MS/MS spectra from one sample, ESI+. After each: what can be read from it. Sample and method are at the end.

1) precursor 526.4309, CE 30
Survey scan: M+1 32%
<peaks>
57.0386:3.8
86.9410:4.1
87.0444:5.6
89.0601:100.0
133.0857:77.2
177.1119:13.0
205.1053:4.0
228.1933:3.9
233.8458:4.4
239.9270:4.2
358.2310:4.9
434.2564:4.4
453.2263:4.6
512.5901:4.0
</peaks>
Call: Likely formula C27H56O8 ([M+NH4]+, ion C27H60NO8+). It comes off at 11.3 min.
Chance of each structure for C27H56O8 [M+NH4]+: CCCCCCCCCCCCCOCCOCCOCCOCCOCCOCCOCCO: 0.19; CCCCCCCCCCCC(C)OCCOCCOCCOCCOCCOCCOCCO (in silico): 0.10; other: 0.71
Annotated peaks: 87.0444 C4H7O2+

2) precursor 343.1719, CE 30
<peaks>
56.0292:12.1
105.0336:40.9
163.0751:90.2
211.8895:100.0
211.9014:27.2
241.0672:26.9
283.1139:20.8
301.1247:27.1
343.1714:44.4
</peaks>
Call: No confident match or formula. It comes off at 11.3 min.

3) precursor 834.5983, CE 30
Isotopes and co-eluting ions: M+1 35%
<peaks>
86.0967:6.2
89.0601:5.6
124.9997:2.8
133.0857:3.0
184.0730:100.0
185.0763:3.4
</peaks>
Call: PC 40:6, C48H84NO8P, [M+H]+; phosphatidylcholine by its class-specific fragments. It comes off at 11.5 min.
Annotated peaks: 86.0967 C5H12N+; 184.0730 C5H15NO4P+

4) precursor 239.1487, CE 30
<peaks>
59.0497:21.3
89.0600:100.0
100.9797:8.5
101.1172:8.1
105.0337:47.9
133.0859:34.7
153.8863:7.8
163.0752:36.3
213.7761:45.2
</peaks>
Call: Likely formula C10H22O6 ([M+H]+, ion C10H23O6+). Likely class: Organooxygen compounds. It comes off at 11.4 min.
Chance of each structure for C10H22O6 [M+H]+: pentaethylene glycol, OCCOCCOCCOCCOCCO: 0.30; other: 0.70
Annotated peaks: 59.0497 C3H7O+ loss of C7H16O5; 89.0600 C4H9O2+ loss of C6H14O4; 105.0337 C7H5O+ loss of C3H18O5; 133.0859 C6H13O3+ loss of C4H10O3

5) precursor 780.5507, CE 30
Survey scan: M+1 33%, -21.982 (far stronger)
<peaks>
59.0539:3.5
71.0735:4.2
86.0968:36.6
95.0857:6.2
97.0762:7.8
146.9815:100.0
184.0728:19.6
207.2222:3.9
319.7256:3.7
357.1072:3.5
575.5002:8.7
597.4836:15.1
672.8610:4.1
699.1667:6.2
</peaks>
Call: Likely formula C42H80NO8P ([M+Na]+, ion C42H80NNaO8P+). It comes off at 11.3 min.
Annotated peaks: 86.0968 C5H12N+; 95.0857 C7H11+; 146.9815 C2H5NaO4P+; 575.5002 C35H68NaO4+

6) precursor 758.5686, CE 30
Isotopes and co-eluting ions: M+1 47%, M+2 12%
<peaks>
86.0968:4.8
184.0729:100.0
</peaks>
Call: Lipid PC 34:2 (C42H80NO8P, [M+H]+); chains and positions are not fixed. It comes off at 11.4 min.
Annotated peaks: 86.0968 C5H12N+; 184.0729 C5H15NO4P+

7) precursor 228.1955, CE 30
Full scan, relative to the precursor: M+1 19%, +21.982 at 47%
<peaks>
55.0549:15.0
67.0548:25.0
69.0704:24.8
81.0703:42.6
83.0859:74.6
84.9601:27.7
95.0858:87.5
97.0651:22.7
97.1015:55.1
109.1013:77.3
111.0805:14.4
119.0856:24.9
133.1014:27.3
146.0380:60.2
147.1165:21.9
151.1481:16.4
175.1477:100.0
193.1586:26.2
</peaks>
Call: The ion is C13H26NO2+. It comes off at 11.3 min.
Annotated peaks: 55.0549 C4H7+ loss of C9H19NO2; 67.0548 C5H7+ loss of C8H19NO2; 69.0704 C5H9+ loss of C8H17NO2; 81.0703 C6H9+ loss of C7H17NO2; 83.0859 C6H11+ loss of C7H15NO2; 95.0858 C7H11+ loss of C6H15NO2; 97.0651 C6H9O+ loss of C7H17NO; 97.1015 C7H13+ loss of C6H13NO2; 109.1013 C8H13+ loss of C5H13NO2; 111.0805 C7H11O+ loss of C6H15NO; 119.0856 C9H11+ loss of C4H15NO2; 133.1014 C10H13+ loss of C3H13NO2; 147.1165 C11H15+ loss of C2H11NO2; 151.1481 C11H19+ loss of C2H7NO2; 175.1477 C13H19+ loss of 2 H2O + NH3; 193.1586 C13H21O+ loss of H2O + NH3

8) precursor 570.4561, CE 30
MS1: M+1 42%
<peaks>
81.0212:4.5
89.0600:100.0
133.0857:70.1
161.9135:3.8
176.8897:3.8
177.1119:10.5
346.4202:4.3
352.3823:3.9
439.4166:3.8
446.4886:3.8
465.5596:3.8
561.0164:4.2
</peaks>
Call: Likely formula C29H60O9 ([M+NH4]+, ion C29H64NO9+). It comes off at 11.3 min.
Chance of each structure for C29H60O9 [M+NH4]+: CCCCCCCCCCCC(C)OCCOCCOCCOCCOCCOCCOCCOCCO: 0.26; CCCCCCCCCCCCCOCCOCCOCCOCCOCCOCCOCCOCCO: 0.14; CCCCCCCCCCC(CC)OCCOCCOCCOCCOCCOCCOCCOCCO (in silico): 0.04; CCCCCCC(CCCCCC)OCCOCCOCCOCCOCCOCCOCCOCCO (in silico): 0.03; other: 0.53
Annotated peaks: 89.0600 C4H9O2+; 133.0857 C6H13O3+; 177.1119 C8H17O4+

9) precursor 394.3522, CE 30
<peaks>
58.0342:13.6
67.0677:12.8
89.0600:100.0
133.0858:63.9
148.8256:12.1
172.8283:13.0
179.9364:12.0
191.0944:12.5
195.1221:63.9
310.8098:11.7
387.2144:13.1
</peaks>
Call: Likely formula C21H44O5 ([M+NH4]+, ion C21H48NO5+). It comes off at 11.3 min.
Chance of each structure for C21H44O5 [M+NH4]+: 2-[2-[2-(2-tridecoxyethoxy)ethoxy]ethoxy]ethanol, CCCCCCCCCCCCCOCCOCCOCCOCCO: 0.09; 2-[2-[2-(2-tridecan-7-yloxyethoxy)ethoxy]ethoxy]ethanol, CCCCCCC(CCCCCC)OCCOCCOCCOCCO: 0.06; CCCCCCCCCCCC(C)OCCOCCOCCOCCO (in silico): 0.04; other: 0.81
Annotated peaks: 195.1221 C8H19O5+ loss of C13H29N

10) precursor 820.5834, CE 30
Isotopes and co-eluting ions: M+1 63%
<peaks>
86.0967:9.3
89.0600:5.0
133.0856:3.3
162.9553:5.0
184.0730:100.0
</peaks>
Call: The ion is C47H83NO8P+. It comes off at 11.3 min.
Annotated peaks: 86.0967 C5H12N+; 184.0730 C5H15NO4P+

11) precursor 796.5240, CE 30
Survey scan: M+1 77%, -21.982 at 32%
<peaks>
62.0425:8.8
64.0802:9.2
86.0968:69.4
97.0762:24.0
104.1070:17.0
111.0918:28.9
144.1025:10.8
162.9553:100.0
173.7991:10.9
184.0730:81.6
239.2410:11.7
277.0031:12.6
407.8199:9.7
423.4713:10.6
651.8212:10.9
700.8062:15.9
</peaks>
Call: Lipid PC 34:2 (C42H80NO8P, [M+K]+); chains and positions are not fixed. Another ion of the same compound would help confirm this. It comes off at 11.4 min.
Annotated peaks: 86.0968 C5H12N+; 104.1070 C5H14NO+; 144.1025 C7H14NO2+; 162.9553 C2H5KO4P+; 277.0031 C11H11KO4P+

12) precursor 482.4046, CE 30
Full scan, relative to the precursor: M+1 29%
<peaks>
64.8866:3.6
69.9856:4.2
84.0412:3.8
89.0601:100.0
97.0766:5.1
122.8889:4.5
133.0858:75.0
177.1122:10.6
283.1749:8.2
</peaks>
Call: Likely formula C25H52O7 ([M+NH4]+, ion C25H56NO7+). It comes off at 11.3 min.
Chance of each structure for C25H52O7 [M+NH4]+: CCCCCCCCCCCCCOCCOCCOCCOCCOCCOCCO: 0.28; CCCCCCCCCCCC(C)OCCOCCOCCOCCOCCOCCO (in silico): 0.06; other: 0.66
Annotated peaks: 283.1749 C12H27O7+ loss of C13H29N

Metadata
Instrument: Thermo Q Exactive HF-X Orbitrap
This injection: run type: pooled QC; method: reversed phase C30, polarity switching; chromatography: Reversed phase; Thermo Accucore C30 (150 x 2.1 mm, 2.6 µm); material: Blood (plasma); sample source: Plasma VLDL Fraction; sec fraction: QC Pool
Project: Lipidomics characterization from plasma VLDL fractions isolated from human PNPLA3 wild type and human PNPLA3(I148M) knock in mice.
